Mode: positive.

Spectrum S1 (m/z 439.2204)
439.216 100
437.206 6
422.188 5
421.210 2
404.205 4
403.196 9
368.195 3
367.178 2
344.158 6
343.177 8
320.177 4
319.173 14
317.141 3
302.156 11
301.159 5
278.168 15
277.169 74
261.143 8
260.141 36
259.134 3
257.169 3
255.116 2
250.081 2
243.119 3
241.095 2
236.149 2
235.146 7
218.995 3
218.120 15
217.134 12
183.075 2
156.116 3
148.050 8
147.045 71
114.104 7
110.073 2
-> Ion C20H31N4O7+, likely [M+H]+ of C20H30N4O7; structure open. Likely class: Cinnamic acids and derivatives. tR 94 s.
Candidates for C20H30N4O7 [M+H]+, with the chance of each: 15% N=C(NCCCCNC(=O)C=Cc1ccc(O)cc1)NC1OC(CO)C(O)C(O)C1O (in silico); 85% something else
Annotated peaks: m/z 147.045 C9H7O2+; m/z 217.134 C13H17N2O+; m/z 278.168 C18H20N3+; m/z 317.141 C18H21O5+; m/z 319.173 C15H27O7+; m/z 403.196 C20H27N4O5+ (2 H2O lost); m/z 422.188 C20H28N3O7+ (NH3 lost); m/z 439.216 C20H31N4O7+ (precursor)

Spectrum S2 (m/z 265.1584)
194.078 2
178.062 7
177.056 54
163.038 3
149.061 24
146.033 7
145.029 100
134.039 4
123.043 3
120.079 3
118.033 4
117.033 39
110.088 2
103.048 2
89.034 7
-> Feruloylputrescine, COc1cc(C=CC(=O)NCCCCN)ccc1O; C14H20N2O3, [M+H]+. No standard was run. tR 95 s.
Candidates for C14H20N2O3 [M+H]+, with the chance of each: 95% Feruloylputrescine, COc1cc(C=CC(=O)NCCCCN)ccc1O; 5% something else
Annotated peaks: m/z 89.034 C2H5N2O2+; m/z 117.033 C8H5O+; m/z 145.029 C9H5O2+; m/z 149.061 C9H9O2+ (*C=Cc1ccc(O)c(OC)c1); m/z 177.056 C10H9O3+ feruloyl acylium

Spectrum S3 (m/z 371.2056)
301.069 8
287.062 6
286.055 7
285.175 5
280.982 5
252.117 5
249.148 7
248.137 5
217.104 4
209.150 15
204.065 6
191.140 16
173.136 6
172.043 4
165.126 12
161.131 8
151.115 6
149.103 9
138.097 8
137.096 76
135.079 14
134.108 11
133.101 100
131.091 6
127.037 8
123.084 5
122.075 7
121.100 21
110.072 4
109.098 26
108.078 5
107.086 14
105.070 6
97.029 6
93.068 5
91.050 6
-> Composition C19H31O7+; not identified further. tR 142 s.
Annotated peaks: m/z 97.029 C5H5O2+; m/z 105.070 C8H9+; m/z 107.086 C8H11+; m/z 121.100 C9H13+; m/z 133.101 C10H13+; m/z 137.096 C9H13O+; m/z 165.126 C11H17O+; m/z 249.148 C15H21O3+

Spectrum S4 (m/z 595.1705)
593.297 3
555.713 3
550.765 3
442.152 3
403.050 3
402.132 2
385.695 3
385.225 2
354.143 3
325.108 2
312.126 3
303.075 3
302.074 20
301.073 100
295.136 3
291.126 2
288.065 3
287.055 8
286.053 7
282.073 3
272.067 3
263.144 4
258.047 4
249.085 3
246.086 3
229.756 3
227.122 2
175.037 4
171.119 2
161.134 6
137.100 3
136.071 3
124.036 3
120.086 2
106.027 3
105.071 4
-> Composition C27H31O15+; not identified further. tR 157 s.
Annotated peaks: m/z 105.071 C8H9+; m/z 161.134 C12H17+; m/z 287.055 C15H11O6+

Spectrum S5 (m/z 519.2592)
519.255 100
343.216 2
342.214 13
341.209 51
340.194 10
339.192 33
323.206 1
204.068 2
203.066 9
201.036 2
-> Ion C26H40NaO9+, likely [M+Na]+ of C26H40O9; structure open. tR 183 s.
Annotated peaks: m/z 203.066 C10H12NaO3+; m/z 339.192 C20H28NaO3+; m/z 519.255 C26H40NaO9+ (precursor)

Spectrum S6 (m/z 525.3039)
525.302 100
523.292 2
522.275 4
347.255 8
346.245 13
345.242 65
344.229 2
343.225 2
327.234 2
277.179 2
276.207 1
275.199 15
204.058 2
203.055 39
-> Ion C26H46NaO9+, likely [M+Na]+ of C26H46O9; structure open. Likely class: Prenol lipids. tR 189 s.
Annotated peaks: m/z 345.242 C20H34NaO3+; m/z 525.302 C26H46NaO9+ (precursor)

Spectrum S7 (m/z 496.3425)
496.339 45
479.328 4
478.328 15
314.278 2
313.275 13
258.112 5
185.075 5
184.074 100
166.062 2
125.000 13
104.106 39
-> Composition C24H51NO7P+; not identified further. tR 316 s.
Annotated peaks: m/z 104.106 C5H14NO+; m/z 125.000 C2H6O4P+; m/z 313.275 C19H37O3+; m/z 478.328 C24H49NO6P+ (H2O lost); m/z 496.339 C24H51NO7P+ (precursor)

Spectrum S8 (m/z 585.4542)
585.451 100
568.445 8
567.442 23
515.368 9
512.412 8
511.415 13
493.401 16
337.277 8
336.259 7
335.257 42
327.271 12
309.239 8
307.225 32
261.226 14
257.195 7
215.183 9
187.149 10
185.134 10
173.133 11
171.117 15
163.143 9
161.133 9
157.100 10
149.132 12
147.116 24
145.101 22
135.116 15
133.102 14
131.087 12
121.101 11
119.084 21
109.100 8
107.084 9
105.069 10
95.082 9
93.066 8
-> Best ion formula, uncertain: C37H61O5+. tR 440 s.
Annotated peaks: m/z 105.069 C8H9+; m/z 107.084 C8H11+; m/z 109.100 C8H13+; m/z 119.084 C9H11+; m/z 121.101 C9H13+; m/z 131.087 C10H11+; m/z 133.102 C10H13+; m/z 135.116 C10H15+; m/z 145.101 C11H13+; m/z 147.116 C11H15+; m/z 149.132 C11H17+; m/z 157.100 C12H13+; m/z 161.133 C12H17+; m/z 171.117 C13H15+; m/z 173.133 C13H17+; m/z 185.134 C14H17+; m/z 187.149 C14H19+; m/z 307.225 C19H31O3+; m/z 309.239 C19H33O3+; m/z 327.271 C23H35O+; m/z 335.257 C21H35O3+; m/z 337.277 C21H37O3+; m/z 493.401 C34H53O2+ (C3H8O3 lost); m/z 511.415 C34H55O3+ (C3H6O2 lost); m/z 515.368 C32H51O5+ (C5H10 lost); m/z 567.442 C37H59O4+ (H2O lost); m/z 585.451 C37H61O5+ (precursor)

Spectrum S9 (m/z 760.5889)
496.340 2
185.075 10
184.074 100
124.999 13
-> Ion C42H83NO8P+, likely [M+H]+ of C42H82NO8P; structure open. tR 456 s.
Annotated peaks: m/z 124.999 C2H6O4P+

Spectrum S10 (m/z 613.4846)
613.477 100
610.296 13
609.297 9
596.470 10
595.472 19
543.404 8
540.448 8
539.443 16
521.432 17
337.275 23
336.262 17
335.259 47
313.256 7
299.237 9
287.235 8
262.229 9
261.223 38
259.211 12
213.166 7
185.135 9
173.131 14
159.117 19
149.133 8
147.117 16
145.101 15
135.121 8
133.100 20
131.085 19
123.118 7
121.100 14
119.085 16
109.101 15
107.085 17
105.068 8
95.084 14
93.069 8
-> Ion C39H65O5+, likely [M+H]+ of C39H64O5; structure open. tR 465 s.
Annotated peaks: m/z 93.069 C7H9+; m/z 95.084 C7H11+; m/z 105.068 C8H9+; m/z 107.085 C8H11+; m/z 109.101 C8H13+; m/z 119.085 C9H11+; m/z 121.100 C9H13+; m/z 123.118 C9H15+; m/z 131.085 C10H11+; m/z 133.100 C10H13+; m/z 145.101 C11H13+; m/z 147.117 C11H15+; m/z 149.133 C11H17+; m/z 159.117 C12H15+; m/z 173.131 C13H17+; m/z 213.166 C16H21+; m/z 261.223 C18H29O+; m/z 287.235 C20H31O+; m/z 299.237 C21H31O+; m/z 313.256 C22H33O+; m/z 335.259 C21H35O3+; m/z 337.275 C21H37O3+; m/z 521.432 C36H57O2+ (C3H8O3 lost); m/z 539.443 C36H59O3+ (C3H6O2 lost); m/z 543.404 C34H55O5+ (C5H10 lost); m/z 595.472 C39H63O4+ (H2O lost); m/z 613.477 C39H65O5+ (precursor)

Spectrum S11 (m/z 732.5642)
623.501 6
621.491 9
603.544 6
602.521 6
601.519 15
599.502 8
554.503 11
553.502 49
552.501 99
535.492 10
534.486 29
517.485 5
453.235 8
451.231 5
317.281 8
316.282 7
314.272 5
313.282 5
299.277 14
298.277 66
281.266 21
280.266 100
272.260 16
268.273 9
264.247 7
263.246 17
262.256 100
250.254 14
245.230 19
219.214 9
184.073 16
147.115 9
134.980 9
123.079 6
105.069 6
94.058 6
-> Ion C40H78NO10+, likely [M+H]+ of C40H77NO10; structure open. Likely class: Sphingolipids. tR 471 s.
Annotated peaks: m/z 105.069 C8H9+; m/z 123.079 C8H11O+; m/z 147.115 C11H15+; m/z 250.254 C17H32N+; m/z 262.256 C18H32N+; m/z 272.260 C16H34NO2+; m/z 280.266 C18H34NO+; m/z 298.277 C18H36NO2+; m/z 314.272 C18H36NO3+; m/z 316.282 C18H38NO3+; m/z 317.281 C22H37O+; m/z 517.485 C31H65O5+; m/z 534.486 C34H64NO3+; m/z 552.501 C34H66NO4+; m/z 599.502 C39H67O4+; m/z 601.519 C39H69O4+; m/z 621.491 C34H69O9+

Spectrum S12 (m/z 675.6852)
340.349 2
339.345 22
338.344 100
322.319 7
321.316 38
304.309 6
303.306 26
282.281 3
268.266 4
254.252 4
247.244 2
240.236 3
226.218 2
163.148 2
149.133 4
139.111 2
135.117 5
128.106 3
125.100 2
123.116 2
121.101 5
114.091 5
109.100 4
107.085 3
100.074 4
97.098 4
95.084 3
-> Composition C44H87N2O2+; not identified further. Likely class: Fatty Acyls. tR 482 s.
Annotated peaks: m/z 109.100 C8H13+; m/z 114.091 C6H12NO+; m/z 121.101 C9H13+; m/z 135.117 C10H15+; m/z 303.306 C22H39+; m/z 321.316 C22H41O+; m/z 338.344 C22H44NO+

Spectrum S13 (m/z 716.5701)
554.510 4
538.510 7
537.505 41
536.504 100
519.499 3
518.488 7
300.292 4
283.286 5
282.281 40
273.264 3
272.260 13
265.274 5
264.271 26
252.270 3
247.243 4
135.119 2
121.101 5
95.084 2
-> Ion C40H78NO9+, likely [M+H]+ of C40H77NO9; structure open. Likely class: Sphingolipids. tR 498 s.
Annotated peaks: m/z 121.101 C9H13+; m/z 264.271 C18H34N+; m/z 272.260 C16H34NO2+; m/z 282.281 C18H36NO+; m/z 518.488 C34H64NO2+; m/z 536.504 C34H66NO3+

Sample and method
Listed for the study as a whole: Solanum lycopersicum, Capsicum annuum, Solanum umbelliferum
Mass spectrometer: micrOTOF-Q II
Material: yellow leaf
Extract: ethyl acetate:methanol:water 2:2:1
Title: 3D Nightshades MTQ
